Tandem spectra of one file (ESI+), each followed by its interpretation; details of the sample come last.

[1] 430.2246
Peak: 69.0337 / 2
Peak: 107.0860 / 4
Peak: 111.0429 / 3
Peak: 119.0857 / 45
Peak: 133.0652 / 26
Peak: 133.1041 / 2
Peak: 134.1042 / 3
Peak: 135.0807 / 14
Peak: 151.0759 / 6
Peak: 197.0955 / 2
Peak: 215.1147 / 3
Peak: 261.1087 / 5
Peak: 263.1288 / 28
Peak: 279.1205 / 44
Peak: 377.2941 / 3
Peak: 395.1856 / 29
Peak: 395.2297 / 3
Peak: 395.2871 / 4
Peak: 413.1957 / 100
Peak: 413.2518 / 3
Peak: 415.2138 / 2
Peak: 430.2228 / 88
Peaks explained: 413.1957 C24H29O6+, 395.1856 C24H27O5+, 119.0857 C9H11+. Ion C24H32NO6+, likely [M+NH4]+ of C24H28O6; structure open. RT 0.7 min.

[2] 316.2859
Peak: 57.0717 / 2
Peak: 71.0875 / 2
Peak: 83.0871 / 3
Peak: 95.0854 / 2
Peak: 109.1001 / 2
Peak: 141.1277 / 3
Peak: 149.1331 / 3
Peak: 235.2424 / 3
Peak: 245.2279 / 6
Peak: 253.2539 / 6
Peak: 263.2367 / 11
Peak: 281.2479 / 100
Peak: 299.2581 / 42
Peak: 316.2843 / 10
Main product ions: 299.2581 C18H35O3+, 281.2479 C18H33O2+, 263.2367 C18H31O+, 245.2279 C18H29+. Ion C18H38NO3+, likely [M+NH4]+ of C18H34O3; structure open. Likely class: Fatty Acyls. RT 1.0 min.
Ranked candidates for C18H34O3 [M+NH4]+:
10-Oxooctadecanoic acid, CCCCCCCCC(=O)CCCCCCCCC(=O)O, p=0.19
FA 18:1+1O, CCCCCCCCC1OC1CCCCCCCC(=O)O, p=0.13
9-Oxooctadecanoic acid, CCCCCCCCCC(=O)CCCCCCCC(=O)O, p=0.10
8-oxo-octadecanoic acid, CCCCCCCCCCC(=O)CCCCCCC(=O)O, p=0.03
12-Oxooctadecanoic acid, CCCCCCC(=O)CCCCCCCCCCC(=O)O, p=0.03
something else, p=0.52

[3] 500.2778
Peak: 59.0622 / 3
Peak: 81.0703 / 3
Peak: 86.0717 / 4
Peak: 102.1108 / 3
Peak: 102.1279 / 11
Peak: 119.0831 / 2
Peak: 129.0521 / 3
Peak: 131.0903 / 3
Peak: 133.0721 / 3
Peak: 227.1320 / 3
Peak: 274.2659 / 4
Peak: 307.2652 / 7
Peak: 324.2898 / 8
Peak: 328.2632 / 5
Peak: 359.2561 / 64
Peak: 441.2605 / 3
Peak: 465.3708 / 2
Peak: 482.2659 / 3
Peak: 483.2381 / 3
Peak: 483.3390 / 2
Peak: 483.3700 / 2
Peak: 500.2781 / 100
Fragments: 324.2898 C20H38NO2+, 102.1279 C6H16N+. Lipid: LPE 20:5 (C25H42NO7P, [M+H]+). Double-bond position and branching are not determined. RT 1.1 min.

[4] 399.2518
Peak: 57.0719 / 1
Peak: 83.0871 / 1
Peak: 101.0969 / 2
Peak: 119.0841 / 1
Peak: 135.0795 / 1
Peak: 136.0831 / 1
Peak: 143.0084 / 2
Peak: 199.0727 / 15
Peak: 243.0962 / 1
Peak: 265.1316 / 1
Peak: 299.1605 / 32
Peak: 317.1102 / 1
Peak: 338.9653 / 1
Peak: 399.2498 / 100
Main product ions: 299.1605 C12H28O6P+, 199.0727 C6H16O5P+, 101.0969 C6H13O+. [M+H]+, C18H39O7P, CCCCOCCOP(=O)(OCCOCCCC)OCCOCCCC, Tri(butoxyethyl)phosphate [level 2] The isomer CCCCOC(C)OP(=O)(OC(C)OCCCC)OC(C)OCCCC fits about as well. RT 1.2 min.

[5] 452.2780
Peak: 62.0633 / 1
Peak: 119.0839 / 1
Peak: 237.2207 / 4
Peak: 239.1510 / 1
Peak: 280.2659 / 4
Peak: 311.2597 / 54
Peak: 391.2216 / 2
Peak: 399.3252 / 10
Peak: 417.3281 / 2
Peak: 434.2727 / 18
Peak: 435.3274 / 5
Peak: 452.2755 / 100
Main product ions: 311.2597 C19H35O3+, 237.2207 C16H29O+. Level 3: LPE 16:1 | C21H42NO7P | [M+H]+. Double-bond position and branching are not determined. RT 1.2 min.

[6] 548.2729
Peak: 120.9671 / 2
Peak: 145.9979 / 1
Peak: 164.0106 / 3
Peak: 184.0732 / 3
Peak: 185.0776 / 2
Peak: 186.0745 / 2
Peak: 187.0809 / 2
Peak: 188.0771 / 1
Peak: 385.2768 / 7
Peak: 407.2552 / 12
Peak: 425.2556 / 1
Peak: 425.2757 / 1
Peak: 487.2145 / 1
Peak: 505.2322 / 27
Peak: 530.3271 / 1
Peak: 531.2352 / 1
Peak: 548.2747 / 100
Fragments: 505.2322 C25H39NaO7P+, 186.0745 C6H13NNaO4+. Ion formula C27H44NNaO7P+; adduct and structure open. Likely class: Glycerophospholipids. RT 1.2 min.

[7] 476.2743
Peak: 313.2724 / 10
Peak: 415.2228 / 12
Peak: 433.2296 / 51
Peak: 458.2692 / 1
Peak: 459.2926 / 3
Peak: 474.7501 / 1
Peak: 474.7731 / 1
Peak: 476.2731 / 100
Main product ions: 415.2228 C19H37NaO6P+, 313.2724 C19H37O3+. C21H44NO7P, seen as [M+Na]+: LPE 16:0. RT 1.7 min.

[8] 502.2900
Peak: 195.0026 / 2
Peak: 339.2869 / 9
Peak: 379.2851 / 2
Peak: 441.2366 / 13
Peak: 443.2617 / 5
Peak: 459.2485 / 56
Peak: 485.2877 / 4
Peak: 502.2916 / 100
Fragments: 459.2485 C21H41NaO7P+, 441.2366 C21H39NaO6P+, 339.2869 C19H40NaO3+, 195.0026 C3H9NaO6P+. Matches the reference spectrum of LPE 18:1: C23H46NO7P, ion [M+Na]+. Double-bond position and branching are not determined. RT 1.9 min.

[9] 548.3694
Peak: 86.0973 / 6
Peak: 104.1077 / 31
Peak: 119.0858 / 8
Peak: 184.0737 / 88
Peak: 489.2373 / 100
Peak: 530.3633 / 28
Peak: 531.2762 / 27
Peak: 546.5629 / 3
Assigned ions: 530.3633 C28H53NO6P+, 184.0737 C5H15NO4P+, 104.1077 C5H14NO+. [M+H]+ of LPC 20:2, C28H54NO7P (rule-based lipid annotation). RT 1.9 min.

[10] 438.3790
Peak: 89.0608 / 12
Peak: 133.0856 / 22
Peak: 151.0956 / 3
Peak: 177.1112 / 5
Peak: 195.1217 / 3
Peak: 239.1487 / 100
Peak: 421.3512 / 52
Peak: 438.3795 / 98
Main product ions: 421.3512 C23H49O6+, 239.1487 C10H23O6+. Ion C23H52NO6+, likely [M+NH4]+ of C23H48O6; structure open. Likely class: Organooxygen compounds. RT 2.2 min.
Ranked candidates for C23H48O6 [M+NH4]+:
2-[2-[2-[2-(2-tridecoxyethoxy)ethoxy]ethoxy]ethoxy]ethanol, CCCCCCCCCCCCCOCCOCCOCCOCCOCCO, p=0.20
CCCCCCCCCCCC(C)OCCOCCOCCOCCOCCO (in silico), p=0.08
CC(C)CC(C)CCCC(C)CCOCCOCCOCCOCCOCCO, p=0.03
something else, p=0.69

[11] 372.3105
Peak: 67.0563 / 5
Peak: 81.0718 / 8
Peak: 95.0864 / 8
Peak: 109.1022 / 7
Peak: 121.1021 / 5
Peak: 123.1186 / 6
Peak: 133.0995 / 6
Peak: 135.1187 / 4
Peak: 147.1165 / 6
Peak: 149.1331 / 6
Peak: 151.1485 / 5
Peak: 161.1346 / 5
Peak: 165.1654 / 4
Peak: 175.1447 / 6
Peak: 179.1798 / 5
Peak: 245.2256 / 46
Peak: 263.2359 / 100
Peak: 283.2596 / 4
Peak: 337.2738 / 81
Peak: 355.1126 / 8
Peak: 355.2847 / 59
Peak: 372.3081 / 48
Main product ions: 355.2847 C21H39O4+, 337.2738 C21H37O3+, 263.2359 C18H31O+. Ion formula C21H42NO4+; adduct and structure open. RT 2.3 min.

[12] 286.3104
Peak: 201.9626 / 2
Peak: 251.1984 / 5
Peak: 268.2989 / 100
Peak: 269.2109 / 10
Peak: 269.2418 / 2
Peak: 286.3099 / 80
Ion C18H40NO+, likely [M+H]+ of C18H39NO; structure open. RT 2.3 min.

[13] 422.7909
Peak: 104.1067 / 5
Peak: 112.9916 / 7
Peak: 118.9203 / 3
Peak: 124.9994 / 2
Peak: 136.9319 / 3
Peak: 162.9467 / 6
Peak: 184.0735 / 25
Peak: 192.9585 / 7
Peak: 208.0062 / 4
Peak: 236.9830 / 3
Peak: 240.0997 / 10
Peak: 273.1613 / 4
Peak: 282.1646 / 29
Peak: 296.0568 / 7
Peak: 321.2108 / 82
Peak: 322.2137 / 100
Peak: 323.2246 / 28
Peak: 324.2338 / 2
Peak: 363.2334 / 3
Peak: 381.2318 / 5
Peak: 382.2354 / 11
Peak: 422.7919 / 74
No confident match or formula. RT 2.5 min.

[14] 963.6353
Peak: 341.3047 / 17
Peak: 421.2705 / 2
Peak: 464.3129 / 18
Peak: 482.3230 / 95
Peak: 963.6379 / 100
Fragment formulas: 464.3129 C23H47NO6P+, 341.3047 C21H41O3+. Ion formula C46H97N2O14P2+; adduct and structure open. Likely class: Glycerophospholipids. RT 2.5 min.

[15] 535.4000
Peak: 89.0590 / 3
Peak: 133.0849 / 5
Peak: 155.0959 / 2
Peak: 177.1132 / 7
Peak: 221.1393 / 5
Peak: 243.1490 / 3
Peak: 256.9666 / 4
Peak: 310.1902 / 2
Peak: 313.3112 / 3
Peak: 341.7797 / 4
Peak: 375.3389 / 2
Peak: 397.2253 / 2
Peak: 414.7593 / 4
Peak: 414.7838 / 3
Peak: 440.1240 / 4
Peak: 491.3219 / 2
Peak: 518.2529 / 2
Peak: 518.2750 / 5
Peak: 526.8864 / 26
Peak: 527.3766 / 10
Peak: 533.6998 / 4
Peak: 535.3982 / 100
No confident match or formula. RT 2.9 min.

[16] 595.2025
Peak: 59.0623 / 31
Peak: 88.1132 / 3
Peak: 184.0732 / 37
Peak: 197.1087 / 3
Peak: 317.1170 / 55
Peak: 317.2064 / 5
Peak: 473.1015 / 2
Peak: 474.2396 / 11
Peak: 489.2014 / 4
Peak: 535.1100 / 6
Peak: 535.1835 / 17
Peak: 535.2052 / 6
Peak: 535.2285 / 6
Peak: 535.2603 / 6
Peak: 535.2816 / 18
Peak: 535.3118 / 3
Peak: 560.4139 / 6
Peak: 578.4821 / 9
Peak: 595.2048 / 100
Unknown. RT 3.0 min.

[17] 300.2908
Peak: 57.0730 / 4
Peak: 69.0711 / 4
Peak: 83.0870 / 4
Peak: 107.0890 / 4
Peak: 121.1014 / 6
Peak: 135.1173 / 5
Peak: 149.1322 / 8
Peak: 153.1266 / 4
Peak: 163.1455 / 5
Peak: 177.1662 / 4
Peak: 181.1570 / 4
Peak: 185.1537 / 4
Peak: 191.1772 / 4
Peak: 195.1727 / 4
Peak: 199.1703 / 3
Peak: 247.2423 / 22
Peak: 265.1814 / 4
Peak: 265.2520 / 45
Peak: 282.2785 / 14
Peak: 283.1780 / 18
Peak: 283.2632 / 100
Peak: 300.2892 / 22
Assigned ions: 283.2632 C18H35O2+, 282.2785 C18H36NO+, 265.2520 C18H33O+, 247.2423 C18H31+, 149.1322 C11H17+, 121.1014 C9H13+. Ion formula C18H38NO2+; adduct and structure open. RT 3.1 min.

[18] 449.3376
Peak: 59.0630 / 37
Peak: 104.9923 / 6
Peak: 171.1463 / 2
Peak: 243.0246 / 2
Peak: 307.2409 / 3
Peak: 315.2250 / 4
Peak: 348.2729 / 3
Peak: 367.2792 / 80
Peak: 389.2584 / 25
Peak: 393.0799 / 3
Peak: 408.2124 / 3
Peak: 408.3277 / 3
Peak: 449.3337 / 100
Not annotated. RT 3.2 min.

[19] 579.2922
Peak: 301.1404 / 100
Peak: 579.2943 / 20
Ion formula C32H44NaO8+; adduct and structure open. RT 3.4 min.

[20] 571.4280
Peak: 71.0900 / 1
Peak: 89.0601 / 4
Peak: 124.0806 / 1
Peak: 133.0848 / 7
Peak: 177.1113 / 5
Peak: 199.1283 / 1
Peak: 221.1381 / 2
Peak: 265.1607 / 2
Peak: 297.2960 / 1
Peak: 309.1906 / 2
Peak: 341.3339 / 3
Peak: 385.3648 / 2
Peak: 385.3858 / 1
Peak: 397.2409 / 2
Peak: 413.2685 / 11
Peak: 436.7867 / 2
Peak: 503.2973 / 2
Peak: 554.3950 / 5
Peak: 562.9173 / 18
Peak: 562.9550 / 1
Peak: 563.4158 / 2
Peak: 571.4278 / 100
Unknown. RT 3.6 min.

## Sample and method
Study design: Untargeted lipidomics compares hepatic lipid profiles of wild type and knockout mice fed a high fat diet for 10 weeks. Each sample pooled liver tissue from three mice of the same group.
Sample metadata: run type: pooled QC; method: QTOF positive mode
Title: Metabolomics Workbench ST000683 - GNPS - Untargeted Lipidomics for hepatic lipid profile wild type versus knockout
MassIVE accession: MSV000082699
